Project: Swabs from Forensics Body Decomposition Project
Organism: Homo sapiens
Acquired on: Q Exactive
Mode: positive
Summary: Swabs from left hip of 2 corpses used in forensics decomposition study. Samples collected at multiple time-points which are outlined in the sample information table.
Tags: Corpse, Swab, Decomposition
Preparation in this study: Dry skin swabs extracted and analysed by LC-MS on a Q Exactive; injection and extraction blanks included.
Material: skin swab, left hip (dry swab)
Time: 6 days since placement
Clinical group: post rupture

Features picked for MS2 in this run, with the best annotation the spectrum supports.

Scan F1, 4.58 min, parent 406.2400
347.183:300 269.175:186[C15H25O4+] 209.153:473[C13H21O2+] 191.143:272[C13H19O+] 173.133:172[C13H17+] 150.136:137 149.132:999[C11H17+] 147.117:140[C11H15+] 121.101:205[C9H13+] 109.101:156[C8H13+] 107.086:306[C8H11+] 95.086:280[C7H11+] 93.070:278[C7H9+] 81.070:205[C6H9+]
Assignment: Ion C19H36NO8+, likely [M+NH4]+ of C19H32O8; structure open. Likely class: Carboxylic acids and derivatives.

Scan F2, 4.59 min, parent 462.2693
325.200:92[C18H29O5+] 265.179:160[C16H25O3+] 205.159:237[C14H21O+] 187.148:335[C14H19+] 148.120:72 147.117:999[C11H15+] 145.101:165[C11H13+] 133.101:60 131.086:96[C10H11+] 119.086:198[C9H11+] 105.070:227[C8H9+] 93.070:60[C7H9+] 91.055:129[C7H7+] 81.070:61[C6H9+]
Assignment: Ion C22H40NO9+, likely [M+NH4]+ of C22H36O9; structure open. Likely class: Carboxylic acids and derivatives.

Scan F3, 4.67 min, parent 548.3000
351.216:231[C20H31O5+] 291.195:284[C18H27O3+] 233.153:220[C15H21O2+] 231.174:497[C16H23O+] 213.164:476[C16H21+] 173.132:999[C13H17+] 171.117:260[C13H15+] 157.101:218[C12H13+] 145.101:376[C11H13+] 131.085:496[C10H11+] 119.086:291[C9H11+] 105.070:238[C8H9+] 93.070:215[C7H9+] 89.060:305[C4H9O2+]
Assignment: Ion C26H46NO11+, likely [M+NH4]+ of C26H42O11; structure open.

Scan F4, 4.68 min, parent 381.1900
381.188:999[C18H30NaO7+ (precursor)] 322.171:121 321.167:598[C16H26NaO5+ (loss of C2H4O2)] 261.146:310[C14H22NaO3+] 239.164:86 179.143:343 161.132:116[C12H17+] 148.060:119 130.050:109 121.101:72[C9H13+] 109.101:109[C8H13+] 95.086:122[C7H11+] 83.050:99[C5H7O+] 81.070:117[C6H9+]
Assignment: Ion C18H30NaO7+, likely [M+Na]+ of C18H30O7; structure open.

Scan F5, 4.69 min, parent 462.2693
325.200:137[C18H29O5+] 265.179:190[C16H25O3+] 205.158:277[C14H21O+] 187.148:274[C14H19+] 148.120:90 147.117:999[C11H15+] 145.101:145[C11H13+] 131.085:78[C10H11+] 121.101:135[C9H13+] 119.086:151[C9H11+] 107.086:105[C8H11+] 105.070:195[C8H9+] 91.055:106[C7H7+] 81.070:108[C6H9+]
Assignment: Ion C22H40NO9+, likely [M+NH4]+ of C22H36O9; structure open. Likely class: Carboxylic acids and derivatives.

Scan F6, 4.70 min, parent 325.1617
325.162:999[C15H26NaO6+ (precursor)] 266.144:74 265.141:374[C13H22NaO4+ (loss of C2H4O2)] 243.159:47 205.120:27 183.138:46 147.117:36[C11H15+] 124.120:92 123.117:731[C9H15+] 105.070:18 95.086:30[C7H11+] 83.011:31[C2H4NaO2+] 82.074:24 81.070:353[C6H9+]
Assignment: Ion C15H26NaO6+, likely [M+Na]+ of C15H26O6; structure open. Likely class: Carboxylic acids and derivatives.
Ranked candidates for C15H26O6 [M+Na]+: (3,6-diacetyloxy-2,4-dimethylheptyl) acetate, CC(=O)OCC(C)C(OC(C)=O)C(C)CC(C)OC(C)=O 5% | [(3R,4S,6R)-4,6-diacetyloxy-7-methyloctan-3-yl] acetate, CCC(OC(C)=O)C(CC(OC(C)=O)C(C)C)OC(C)=O 4% | CCCCCC(OC(C)=O)C(CCOC(C)=O)OC(C)=O (in silico) 3% | other 88%

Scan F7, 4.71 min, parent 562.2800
305.175:190[C18H25O4+] 246.157:207 245.153:999[C16H21O2+] 227.144:200[C16H19O+] 199.151:154 185.132:361[C14H17+] 145.101:336[C11H13+] 143.085:165[C11H11+] 133.087:173 131.086:278[C10H11+] 119.086:180[C9H11+] 105.070:183[C8H9+] 93.070:173[C7H9+] 89.060:298[C4H9O2+]
Assignment: Ion C26H44NO12+, likely [M+NH4]+ of C26H40O12; structure open.

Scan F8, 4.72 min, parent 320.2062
244.162:22 243.159:130[C13H23O4+ (loss of C2H7NO2)] 184.141:11 183.138:75[C11H19O2+] 124.120:121 123.117:999[C9H15+] 95.086:24 82.074:39 81.070:481[C6H9+] 79.055:12
Assignment: Ion C15H30NO6+, likely [M+NH4]+ of C15H26O6; structure open.
Ranked candidates for C15H26O6 [M+NH4]+: 2,2-bis(acetyloxymethyl)heptyl acetate, CCCCCC(COC(C)=O)(COC(C)=O)COC(C)=O 32% | (6,7-diacetyloxy-5-ethylheptyl) acetate, CCC(CCCCOC(C)=O)C(COC(C)=O)OC(C)=O 4% | CCCCCCC(OC(C)=O)C(COC(C)=O)OC(C)=O (in silico) 4% | other 60%

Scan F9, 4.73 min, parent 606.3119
409.221:116[C22H33O7+] 349.200:134[C20H29O5+] 289.179:177[C18H25O3+] 230.162:196 229.158:999[C16H21O+] 211.148:162[C16H19+] 187.148:204[C14H19+] 171.117:512[C13H15+] 159.117:111[C12H15+] 145.101:175[C11H13+] 143.085:146[C11H11+] 131.085:134[C10H11+] 129.070:177[C10H9+] 95.050:537[C6H7O+]
Assignment: Ion C28H48NO13+, likely [M+NH4]+ of C28H44O13; structure open.

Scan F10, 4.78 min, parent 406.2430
329.195:64[C17H29O6+ (loss of C2H7NO2)] 269.174:139[C15H25O4+] 209.153:139[C13H21O2+] 150.136:147 149.132:999[C11H17+] 148.060:40 121.101:186[C9H13+] 108.089:36 107.086:341[C8H11+] 95.086:74[C7H11+] 93.070:325[C7H9+] 83.086:37 81.070:200[C6H9+] 79.055:123[C6H7+]
Assignment: Ion C19H36NO8+, likely [M+NH4]+ of C19H32O8; structure open. Likely class: Carboxylic acids and derivatives.

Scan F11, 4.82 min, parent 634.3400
259.169:479[C17H23O2+] 257.190:656[C18H25O+] 239.179:425[C18H23+] 199.148:999[C15H19+] 157.101:496[C12H13+] 145.101:514[C11H13+] 133.087:450 131.086:605[C10H11+] 119.086:400[C9H11+] 105.070:461[C8H9+] 93.070:483[C7H9+] 89.060:675[C4H9O2+] 81.070:430[C6H9+] 79.055:502[C6H7+]
Assignment: Ion C30H52NO13+, likely [M+NH4]+ of C30H48O13; structure open.

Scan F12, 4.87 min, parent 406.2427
329.195:62[C17H29O6+ (loss of C2H7NO2)] 269.174:31 209.153:24 167.143:21 150.136:147 149.132:999[C11H17+] 121.101:133[C9H13+] 108.089:35 107.086:345[C8H11+] 94.074:18 93.070:206[C7H9+] 83.086:23 81.070:44[C6H9+] 79.055:99[C6H7+]
Assignment: Ion C19H36NO8+, likely [M+NH4]+ of C19H32O8; structure open. Likely class: Carboxylic acids and derivatives.

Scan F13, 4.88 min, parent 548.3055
351.216:244[C20H31O5+] 291.195:379[C18H27O3+] 231.174:748[C16H23O+] 213.164:380[C16H21+] 173.132:999[C13H17+] 157.101:197[C12H13+] 147.117:195[C11H15+] 145.101:221[C11H13+] 133.101:206 131.086:371[C10H11+] 119.086:195[C9H11+] 117.070:218[C9H9+] 105.070:184[C8H9+] 95.050:501[C6H7O+]
Assignment: Ion C26H46NO11+, likely [M+NH4]+ of C26H42O11; structure open.

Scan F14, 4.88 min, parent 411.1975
411.198:999[C19H32NaO8+ (precursor)] 352.180:179 351.177:755[C17H28NaO6+ (loss of C2H4O2)] 291.156:174[C15H24NaO4+] 231.136:42[C13H20NaO2+] 150.136:120 149.132:887[C11H17+] 121.101:156[C9H13+] 108.089:40 107.086:396[C8H11+] 95.050:40[C6H7O+] 93.070:253[C7H9+] 81.070:62[C6H9+] 79.055:117[C6H7+]
Assignment: Ion C19H32NaO8+, likely [M+Na]+ of C19H32O8; structure open. Likely class: Carboxylic acids and derivatives.

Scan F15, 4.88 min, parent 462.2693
325.200:225[C18H29O5+] 266.183:139 265.179:621[C16H25O3+] 206.162:192 205.159:999[C14H21O+] 187.148:410[C14H19+] 163.148:182[C12H19+] 147.117:447[C11H15+] 145.101:222[C11H13+] 131.086:265[C10H11+] 119.086:131[C9H11+] 107.086:206[C8H11+] 105.070:147[C8H9+] 95.050:352[C6H7O+]
Assignment: Ion C22H40NO9+, likely [M+NH4]+ of C22H36O9; structure open. Likely class: Carboxylic acids and derivatives.

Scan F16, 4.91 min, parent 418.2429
221.153:310[C14H21O2+] 203.143:120[C14H19O+] 179.143:271[C12H19O+] 162.136:164 161.132:999[C12H17+] 133.101:202 121.101:272[C9H13+] 119.086:365[C9H11+] 107.086:149[C8H11+] 105.070:315[C8H9+] 95.086:152[C7H11+] 93.070:178[C7H9+] 91.055:125[C7H7+] 81.070:194[C6H9+]
Assignment: Ion C20H36NO8+, likely [M+NH4]+ of C20H32O8; structure open. Likely class: Carboxylic acids and derivatives.

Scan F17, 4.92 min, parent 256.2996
256.299:999[C17H38N+ (precursor)] 186.221:5 145.178:17 144.175:144[C9H22N+] 95.086:6
Assignment: Ion formula C17H38N+; adduct and structure open. Likely class: Organonitrogen compounds.

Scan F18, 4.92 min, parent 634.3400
317.211:279[C20H29O3+] 259.169:199[C17H23O2+] 257.190:578[C18H25O+] 239.179:243[C18H23+] 199.148:999[C15H19+] 183.117:180[C14H15+] 157.101:249[C12H13+] 145.101:226[C11H13+] 143.085:235[C11H11+] 133.086:195 131.086:250[C10H11+] 95.086:184[C7H11+] 95.050:194[C6H7O+] 89.060:351[C4H9O2+]
Assignment: Ion C30H52NO13+, likely [M+NH4]+ of C30H48O13; structure open.

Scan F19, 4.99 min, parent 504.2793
247.169:999[C16H23O2+] 229.158:270[C16H21O+] 205.158:253[C14H21O+] 187.148:903[C14H19+] 147.117:513[C11H15+] 145.101:457[C11H13+] 133.101:312 131.085:310[C10H11+] 119.086:292[C9H11+] 107.086:256[C8H11+] 105.070:317[C8H9+] 95.086:332[C7H11+] 93.070:268[C7H9+] 81.070:251[C6H9+]
Assignment: Ion C24H42NO10+, likely [M+NH4]+ of C24H38O10; structure open.

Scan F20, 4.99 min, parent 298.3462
298.346:999[C20H44N+ (precursor)] 187.225:28 186.221:201[C12H28N+] 135.081:19 123.117:14 121.101:19 109.101:25 107.086:23 102.128:16[C6H16N+] 97.102:19[C7H13+] 95.086:37 93.070:15 83.086:21[C6H11+] 81.070:34
Assignment: Ion formula C20H44N+; adduct and structure open. Likely class: Organonitrogen compounds.

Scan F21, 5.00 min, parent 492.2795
415.232:26 176.151:178 175.148:999[C13H19+] 147.117:71[C11H15+] 133.101:163 120.089:29 119.086:272[C9H11+] 109.101:29 107.086:41[C8H11+] 105.070:112[C8H9+] 95.086:61[C7H11+] 93.070:37 91.055:67[C7H7+] 81.070:51[C6H9+]
Assignment: Ion C23H42NO10+, likely [M+NH4]+ of C23H38O10; structure open. Likely class: Carboxylic acids and derivatives.

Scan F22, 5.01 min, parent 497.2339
497.235:999[C23H38NaO10+ (precursor)] 438.217:194 437.213:642[C21H34NaO8+ (loss of C2H4O2)] 377.192:262[C19H30NaO6+] 317.172:125[C17H26NaO4+] 176.151:157 175.148:890 147.117:140[C11H15+] 133.101:254 119.086:372[C9H11+] 105.070:182[C8H9+] 95.086:132[C7H11+] 91.055:132[C7H7+] 81.070:130[C6H9+]
Assignment: Ion C23H38NaO10+, likely [M+Na]+ of C23H38O10; structure open. Likely class: Carboxylic acids and derivatives. Another ion of the same compound would help confirm this.

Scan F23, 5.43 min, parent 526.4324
510.408:74 509.405:186[C27H57O8+ (loss of NH3)] 327.201:163[C14H31O8+] 221.138:50 177.112:230 134.089:53 133.086:746 117.091:61[C6H13O2+] 113.133:47[C8H17+] 103.039:130[C4H7O3+] 90.063:47 89.060:999 87.045:126[C4H7O2+] 85.102:221[C6H13+]
Assignment: Ion C27H60NO8+, likely [M+NH4]+ of C27H56O8; structure open. Likely class: Organooxygen compounds.
Ranked candidates for C27H56O8 [M+NH4]+: CCCCCCCCCCCCCOCCOCCOCCOCCOCCOCCOCCO 19% | CCCCCCCCCCCC(C)OCCOCCOCCOCCOCCOCCOCCO (in silico) 10% | other 71%

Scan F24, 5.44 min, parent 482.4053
466.382:102 465.378:272[C25H53O7+ (loss of NH3)] 284.178:40 283.175:260[C12H27O7+] 177.112:230 134.089:50 133.086:679 117.091:57[C6H13O2+] 113.133:43[C8H17+] 103.039:126[C4H7O3+] 90.063:45 89.060:999 87.045:137[C4H7O2+] 85.102:241[C6H13+]
Assignment: Ion C25H56NO7+, likely [M+NH4]+ of C25H52O7; structure open. Likely class: Organooxygen compounds.
Ranked candidates for C25H52O7 [M+NH4]+: CCCCCCCCCCCCCOCCOCCOCCOCCOCCOCCO 30% | CC(C)CCCCCCCCCCOCCOCCOCCOCCOCCOCCO 9% | other 61%

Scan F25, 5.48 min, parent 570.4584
553.431:98[C29H61O9+ (loss of NH3)] 371.227:96[C16H35O9+] 221.138:50[C10H21O5+] 183.210:40[C13H27+] 177.112:237 134.089:47 133.086:696 117.091:63[C6H13O2+] 103.039:47 99.117:45[C7H15+] 90.063:45 89.060:999[C4H9O2+] 87.045:73[C4H7O2+] 85.102:264[C6H13+]
Assignment: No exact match. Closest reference: Polidocanol, CCCCCCCCCCCCOCCOCCOCCOCCOCCOCCOCCOCCOCCO ([M+NH4]+ 600.4681), shifted by -30.0106 (-CH2O). Ion C29H64NO9+, neutral C29H60O9. The formula is firmer than the structure.

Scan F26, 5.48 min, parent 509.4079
327.201:51[C14H31O8+] 255.231:35 177.112:165 134.089:49 133.086:649 117.091:51[C6H13O2+] 111.117:32 103.039:71[C4H7O3+] 99.117:36 97.102:33 90.063:47 89.060:999 87.045:72[C4H7O2+] 85.102:276[C6H13+]
Assignment: Ion C27H57O8+, likely [M+H]+ of C27H56O8; structure open. Likely class: Organooxygen compounds.
Ranked candidates for C27H56O8 [M+H]+: CCCCCCCCCCCCCOCCOCCOCCOCCOCCOCCOCCO 13% | CC(C)CCCCCCCCCCOCCOCCOCCOCCOCCOCCOCCO 9% | other 78%

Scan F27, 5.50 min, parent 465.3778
283.175:93[C12H27O7+] 255.232:44[C16H31O2+] 195.123:28 177.112:138 134.089:43 133.086:570 117.091:26 113.133:26 99.117:33 97.102:27 90.063:44 89.060:999 87.045:36 85.102:264[C6H13+]
Assignment: Ion C25H53O7+, likely [M+H]+ of C25H52O7; structure open. Likely class: Organooxygen compounds.
Ranked candidates for C25H52O7 [M+H]+: CCCCCCCCCCCCCOCCOCCOCCOCCOCCOCCO 30% | CC(C)CCCCCCCCCCOCCOCCOCCOCCOCCOCCO 5% | other 65%

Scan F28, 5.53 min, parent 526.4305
510.408:59 509.404:137[C27H57O8+ (loss of NH3)] 327.201:153[C14H31O8+] 221.138:39 183.211:50[C13H27+] 177.112:200 134.089:45 133.086:679 117.091:48[C6H13O2+] 99.117:42[C7H15+] 90.063:48 89.060:999 87.045:40 85.102:228[C6H13+]
Assignment: Ion C27H60NO8+, likely [M+NH4]+ of C27H56O8; structure open. Likely class: Organooxygen compounds.
Ranked candidates for C27H56O8 [M+NH4]+: CCCCCCCCCCCCCOCCOCCOCCOCCOCCOCCOCCO 19% | CCCCCCCCCCCC(C)OCCOCCOCCOCCOCCOCCOCCO (in silico) 10% | other 71%

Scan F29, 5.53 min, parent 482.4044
466.381:77 465.378:211[C25H53O7+ (loss of NH3)] 284.178:39 283.175:266[C12H27O7+] 271.263:42 195.123:34 183.210:41[C13H27+] 177.112:224 134.089:46 133.086:634 99.117:37 90.063:41 89.060:999 85.102:241[C6H13+]
Assignment: Ion C25H56NO7+, likely [M+NH4]+ of C25H52O7; structure open. Likely class: Organooxygen compounds.
Ranked candidates for C25H52O7 [M+NH4]+: CCCCCCCCCCCCCOCCOCCOCCOCCOCCOCCO 30% | CC(C)CCCCCCCCCCOCCOCCOCCOCCOCCOCCO 9% | other 61%

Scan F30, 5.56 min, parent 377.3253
377.325:54[C21H45O5+ (precursor)] 196.126:41 195.123:420[C8H19O5+] 177.112:83 151.096:73[C6H15O4+] 134.089:32 133.086:447 113.133:16 107.071:68[C4H11O3+] 99.117:23 90.063:51 89.060:999 86.105:17 85.102:248[C6H13+]
Assignment: Ion formula C21H45O5+; adduct and structure open. Likely class: Organooxygen compounds.

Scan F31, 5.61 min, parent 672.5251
177.112:201 134.089:42 133.086:554 131.070:45[C6H11O3+] 117.091:126[C6H13O2+] 103.039:45[C4H7O3+] 97.102:59[C7H13+] 95.086:52[C7H11+] 90.063:48 89.060:999[C4H9O2+] 87.045:180[C4H7O2+] 85.102:275[C6H13+] 83.086:42[C6H11+] 81.070:41[C6H9+]
Assignment: Ion C34H74NO11+, likely [M+NH4]+ of C34H70O11; structure open. Likely class: Organooxygen compounds.
Ranked candidates for C34H70O11 [M+NH4]+: CCCCCCCCCCCCCCOCCOCCOCCOCCOCCOCCOCCOCCOCCOCCO 50% | other 50%

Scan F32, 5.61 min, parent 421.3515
421.352:24[C23H49O6+ (precursor)] 255.231:50 239.149:127[C10H23O6+] 195.123:35 177.112:82 151.096:36 134.089:37 133.086:483 107.071:20 99.117:20 97.102:30 90.063:47 89.060:999 85.102:149[C6H13+]
Assignment: Ion C23H49O6+, likely [M+H]+ of C23H48O6; structure open. Likely class: Organooxygen compounds.
Ranked candidates for C23H48O6 [M+H]+: 2-[2-[2-[2-(2-tridecoxyethoxy)ethoxy]ethoxy]ethoxy]ethanol, CCCCCCCCCCCCCOCCOCCOCCOCCOCCO 46% | CC(C)CC(C)CC(C)CC(C)COCCOCCOCCOCCOCCO 4% | CC(C)CC(C)CCCC(C)CCOCCOCCOCCOCCOCCO 3% | other 47%

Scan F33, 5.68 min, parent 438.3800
422.356:64 421.352:181[C23H49O6+ (loss of NH3)] 239.149:223[C10H23O6+] 177.112:138 147.102:62[C7H15O3+] 133.086:552 117.091:59[C6H13O2+] 103.076:193[C5H11O2+] 100.989:64 98.985:191 90.064:53 89.060:999 87.045:85[C4H7O2+] 85.102:249[C6H13+]
Assignment: Ion C23H52NO6+, likely [M+NH4]+ of C23H48O6; structure open. Likely class: Organooxygen compounds.
Ranked candidates for C23H48O6 [M+NH4]+: 2-[2-[2-[2-(2-tridecoxyethoxy)ethoxy]ethoxy]ethoxy]ethanol, CCCCCCCCCCCCCOCCOCCOCCOCCOCCO 30% | other 70%
